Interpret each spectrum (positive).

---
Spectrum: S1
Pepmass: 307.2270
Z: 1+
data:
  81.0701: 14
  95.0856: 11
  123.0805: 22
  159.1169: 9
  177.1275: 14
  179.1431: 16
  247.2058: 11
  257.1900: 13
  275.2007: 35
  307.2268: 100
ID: Level 3: related to the [M+H]+ ion of 8-[3-oxo-2-[(E)-pent-2-enyl]cyclopenten-1-yl]octanoic acid, CCC=CCC1=C(CCCCCCCC(=O)O)CCC1=O, with +CH2 (+14.0157 Da). 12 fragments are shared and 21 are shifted. Likely C19H30O3, observed as [M+H]+. Treat the relationship as a lead only. Observed at 9.7 min.
Peaks:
307.2268: C19H31O3+ precursor
275.2007: C18H27O2+
257.1900: C18H25O+
247.2058: C17H27O+
177.1275: C12H17O+
159.1169: C12H15+
123.0805: C8H11O+
95.0856: C7H11+
81.0701: C6H9+

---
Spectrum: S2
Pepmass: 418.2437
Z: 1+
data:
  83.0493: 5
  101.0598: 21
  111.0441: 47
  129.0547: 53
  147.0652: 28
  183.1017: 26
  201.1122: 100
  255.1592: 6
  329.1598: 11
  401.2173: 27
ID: Formula C20H32O8, ion [M+NH4]+. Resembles (AA-BD)2 cylic (O=C1CCCCC(=O)OCCCCOC(=O)CCCCC(=O)OCCCCO1) but not peak for peak; possibly an isomer. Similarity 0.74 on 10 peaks. Observed at 9.7 min.
Peaks:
401.2173: C20H33O8+
255.1592: C14H23O4+
201.1122: C10H17O4+
183.1017: C10H15O3+
147.0652: C6H11O4+
129.0547: C6H9O3+
111.0441: C6H7O2+
101.0598: C5H9O2+
83.0493: C5H7O+

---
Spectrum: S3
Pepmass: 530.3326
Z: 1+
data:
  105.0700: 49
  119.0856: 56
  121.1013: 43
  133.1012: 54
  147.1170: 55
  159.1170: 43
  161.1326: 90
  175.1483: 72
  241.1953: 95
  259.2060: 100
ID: C27H48NO9+; most likely C27H44O9 as [M+NH4]+. No structure assigned. Observed at 10.0 min.
Peaks:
259.2060: C18H27O+
241.1953: C18H25+
175.1483: C13H19+
161.1326: C12H17+
159.1170: C12H15+
147.1170: C11H15+
133.1012: C10H13+
121.1013: C9H13+
119.0856: C9H11+
105.0700: C8H9+

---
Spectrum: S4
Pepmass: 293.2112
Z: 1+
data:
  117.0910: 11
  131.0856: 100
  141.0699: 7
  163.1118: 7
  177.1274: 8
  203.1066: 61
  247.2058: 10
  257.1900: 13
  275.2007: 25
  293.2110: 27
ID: The ion is C18H29O3+. Observed at 9.9 min.
Peaks:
293.2110: C18H29O3+ precursor
275.2007: C18H27O2+
257.1900: C18H25O+
247.2058: C17H27O+
177.1274: C12H17O+
163.1118: C11H15O+
141.0699: C11H9+
131.0856: C10H11+
117.0910: C6H13O2+

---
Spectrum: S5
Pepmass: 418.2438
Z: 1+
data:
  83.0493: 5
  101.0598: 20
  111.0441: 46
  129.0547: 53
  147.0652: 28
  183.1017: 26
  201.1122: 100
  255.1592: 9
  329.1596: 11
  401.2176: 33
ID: The ion is C20H36NO8+. Observed at 9.8 min.
Peaks:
401.2176: C20H33O8+
329.1596: C16H25O7+
255.1592: C14H23O4+
201.1122: C10H17O4+
183.1017: C10H15O3+
147.0652: C6H11O4+
129.0547: C6H9O3+
111.0441: C6H7O2+
101.0598: C5H9O2+
83.0493: C5H7O+

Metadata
Source given for the study: environmental samples
Acquired on: Q Exactive
Study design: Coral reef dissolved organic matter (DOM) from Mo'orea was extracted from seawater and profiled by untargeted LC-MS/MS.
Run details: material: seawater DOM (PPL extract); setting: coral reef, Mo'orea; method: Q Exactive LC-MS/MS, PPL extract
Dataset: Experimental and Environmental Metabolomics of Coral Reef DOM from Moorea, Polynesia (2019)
